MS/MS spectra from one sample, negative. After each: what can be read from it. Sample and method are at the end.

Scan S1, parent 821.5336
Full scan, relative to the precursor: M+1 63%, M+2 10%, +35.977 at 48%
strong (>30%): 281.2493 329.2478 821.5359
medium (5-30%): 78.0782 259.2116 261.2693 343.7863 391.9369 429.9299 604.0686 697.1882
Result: Likely formula C46H79O10P ([M-H]-, ion C46H78O10P-). RT 7.0 min. Energy setting: 25.
Assigned peaks: m/z 821.5359 C46H78O10P- (precursor); m/z 329.2478 C22H33O2-; m/z 281.2493 C18H33O2-

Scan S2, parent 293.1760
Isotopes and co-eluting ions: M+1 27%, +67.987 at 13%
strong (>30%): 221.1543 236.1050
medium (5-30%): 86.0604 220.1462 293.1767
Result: Likely formula C17H26O4 ([M-H]-, ion C17H25O4-). RT 7.1 min. Energy setting: 25.
Assigned peaks: m/z 293.1767 C17H25O4- (precursor); m/z 236.1050 C13H16O4-•; m/z 221.1543 C14H21O2- loss of C3H4O2; m/z 220.1462 C14H20O2-•
Candidates for C17H26O4 [M-H]-, with the chance of each: CC(C)(C)C1=CC(O)(CCC(=O)O)C=C(C(C)(C)C)C1=O (37%); CCOC(=O)C1=CC(O)(C(C)(C)C)C(=O)C(C(C)(C)C)=C1 (4%); (3,5-ditert-butyl-4-hydroxyphenyl) 3-hydroxypropanoate, CC(C)(C)c1cc(OC(=O)CCO)cc(C(C)(C)C)c1O (4%); none of these (55%)

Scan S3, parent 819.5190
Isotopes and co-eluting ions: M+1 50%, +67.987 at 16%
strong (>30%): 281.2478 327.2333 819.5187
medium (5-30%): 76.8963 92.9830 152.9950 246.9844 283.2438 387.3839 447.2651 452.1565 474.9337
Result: PG 18:1_22:6, C46H77O10P, [M-H]-; phosphatidylglycerol (or its isomer BMP) by its class-specific fragments. Chain lengths come from the fragments; sn-positions and double-bond positions are open. RT 6.9 min. Energy setting: 25.
Assigned peaks: m/z 819.5187 C46H76O10P- (precursor); m/z 387.3839 C24H51O3-; m/z 327.2333 C22H31O2-; m/z 283.2438 C21H31-; m/z 281.2478 C18H33O2-; m/z 152.9950 C3H6O5P-; m/z 92.9830 CHO5-

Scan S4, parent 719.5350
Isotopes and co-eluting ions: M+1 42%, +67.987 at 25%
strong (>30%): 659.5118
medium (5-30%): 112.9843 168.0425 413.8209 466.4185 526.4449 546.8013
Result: Level 3: SM 32:1;O2 | C37H75N2O6P | [M+HCOO]-. Only the total of carbons and double bonds is known. RT 7.0 min. Energy setting: 25.
Assigned peaks: m/z 659.5118 C36H72N2O6P- loss of C2H4O2; m/z 168.0425 C4H11NO4P-

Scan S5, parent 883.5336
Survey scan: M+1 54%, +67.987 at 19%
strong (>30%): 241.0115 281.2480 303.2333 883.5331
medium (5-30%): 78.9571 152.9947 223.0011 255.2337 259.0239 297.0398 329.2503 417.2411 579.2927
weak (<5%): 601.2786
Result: [M-H]- of PI 18:1_20:4, C47H81O13P (rule-based lipid annotation). Chain lengths come from the fragments; sn-positions and double-bond positions are open. RT 7.1 min. Energy setting: 25.
Assigned peaks: m/z 883.5331 C47H80O13P- (precursor); m/z 601.2786 C29H46O11P-; m/z 579.2927 C27H48O11P-; m/z 417.2411 C21H38O6P-; m/z 303.2333 C20H31O2-; m/z 297.0398 C16H9O6-; m/z 281.2480 C18H33O2-; m/z 259.0239 C13H7O6-; m/z 255.2337 C16H31O2-; m/z 241.0115 C6H10O8P-; m/z 223.0011 C6H8O7P-

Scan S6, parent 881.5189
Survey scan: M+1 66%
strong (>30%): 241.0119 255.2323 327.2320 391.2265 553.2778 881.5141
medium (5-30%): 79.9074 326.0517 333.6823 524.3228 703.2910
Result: phosphatidylinositol; PI 16:0_22:6; C47H79O13P; [M-H]-. RT 6.8 min. Energy setting: 25.
Assigned peaks: m/z 881.5141 C47H78O13P- (precursor); m/z 553.2778 C25H46O11P-; m/z 391.2265 C26H31O3-; m/z 327.2320 C22H31O2-; m/z 255.2323 C16H31O2-; m/z 241.0119 C6H10O8P-

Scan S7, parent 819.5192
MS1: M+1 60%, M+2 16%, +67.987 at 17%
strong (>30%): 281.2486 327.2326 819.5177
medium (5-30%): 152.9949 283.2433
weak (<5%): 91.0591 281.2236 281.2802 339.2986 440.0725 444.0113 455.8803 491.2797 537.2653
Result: Level 3: PG 18:1_22:6 | C46H77O10P | [M-H]-. RT 6.8 min. Energy setting: 25.
Assigned peaks: m/z 819.5177 C46H76O10P- (precursor); m/z 327.2326 C22H31O2-; m/z 283.2433 C21H31-; m/z 281.2486 C18H33O2-; m/z 152.9949 C3H6O5P-

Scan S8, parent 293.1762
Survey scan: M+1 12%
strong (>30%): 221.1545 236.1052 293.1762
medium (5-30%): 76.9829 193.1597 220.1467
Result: Likely formula C17H26O4 ([M-H]-, ion C17H25O4-). RT 6.9 min. Energy setting: 25.
Assigned peaks: m/z 293.1762 C17H25O4- (precursor); m/z 236.1052 C13H16O4-•; m/z 221.1545 C14H21O2- loss of C3H4O2; m/z 220.1467 C14H20O2-•; m/z 193.1597 C13H21O-
Candidates for C17H26O4 [M-H]-, with the chance of each: CC(C)(C)C1=CC(O)(CCC(=O)O)C=C(C(C)(C)C)C1=O (5%); CCOC(=O)C1=CC(O)(C(C)(C)C)C(=O)C(C(C)(C)C)=C1 (4%); CCOC(=O)c1cc(O)c(C(C)(C)C)c(C(C)(C)C)c1O (in silico) (4%); none of these (87%)

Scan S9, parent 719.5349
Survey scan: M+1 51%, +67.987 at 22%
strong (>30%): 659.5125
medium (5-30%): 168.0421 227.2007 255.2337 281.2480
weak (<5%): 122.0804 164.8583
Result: Lipid: SM 32:1;O2 (C37H75N2O6P, [M+HCOO]-). RT 6.8 min. Energy setting: 25.
Assigned peaks: m/z 659.5125 C36H72N2O6P- loss of C2H4O2; m/z 281.2480 C18H33O2-; m/z 255.2337 C16H31O2-; m/z 227.2007 C14H27O2-; m/z 168.0421 C4H11NO4P-

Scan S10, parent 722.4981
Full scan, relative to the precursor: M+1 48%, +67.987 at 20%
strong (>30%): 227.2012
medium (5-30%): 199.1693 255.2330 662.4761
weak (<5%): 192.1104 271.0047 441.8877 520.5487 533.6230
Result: Fragments are those of a phosphatidylcholine. Mass fits PC 14:0_14:0, C36H72NO8P, as [M+HCOO]-. RT 7.1 min. Energy setting: 25.
Assigned peaks: m/z 662.4761 C35H69NO8P- loss of C2H4O2; m/z 255.2330 C16H31O2-; m/z 227.2012 C14H27O2-; m/z 199.1693 C12H23O2-

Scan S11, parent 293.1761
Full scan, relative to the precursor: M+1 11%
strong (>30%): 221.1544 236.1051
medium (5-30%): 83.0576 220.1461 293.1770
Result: Likely formula C17H26O4 ([M-H]-, ion C17H25O4-). RT 6.8 min. Energy setting: 25.
Assigned peaks: m/z 293.1770 C17H25O4- (precursor); m/z 236.1051 C13H16O4-•; m/z 221.1544 C14H21O2- loss of C3H4O2; m/z 220.1461 C14H20O2-•
Candidates for C17H26O4 [M-H]-, with the chance of each: CC(C)(C)C1=CC(O)(CCC(=O)O)C=C(C(C)(C)C)C1=O (37%); CCOC(=O)C1=CC(O)(C(C)(C)C)C(=O)C(C(C)(C)C)=C1 (4%); (3,5-ditert-butyl-4-hydroxyphenyl) 3-hydroxypropanoate, CC(C)(C)c1cc(OC(=O)CCO)cc(C(C)(C)C)c1O (4%); none of these (55%)

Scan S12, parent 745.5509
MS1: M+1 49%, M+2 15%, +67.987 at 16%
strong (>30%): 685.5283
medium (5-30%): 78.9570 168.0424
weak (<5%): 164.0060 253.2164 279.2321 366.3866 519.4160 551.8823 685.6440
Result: SM 34:2;O2, C39H77N2O6P, [M+HCOO]-; sphingomyelin by its class-specific fragments. RT 7.2 min. Energy setting: 25.
Assigned peaks: m/z 685.5283 C38H74N2O6P- loss of C2H4O2; m/z 168.0424 C4H11NO4P-

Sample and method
Organism or sample type: Homo sapiens
Instrument: Thermo Q Exactive Orbitrap
Run details: blank injection
Strain: RCC4
Extract: methanol-chloroform lipid extraction
Method: negative ion mode
Medium: DMEM with 10% fetal bovine serum
Material: renal cancer cells
Genotype: control shRNA (shNC)
Title: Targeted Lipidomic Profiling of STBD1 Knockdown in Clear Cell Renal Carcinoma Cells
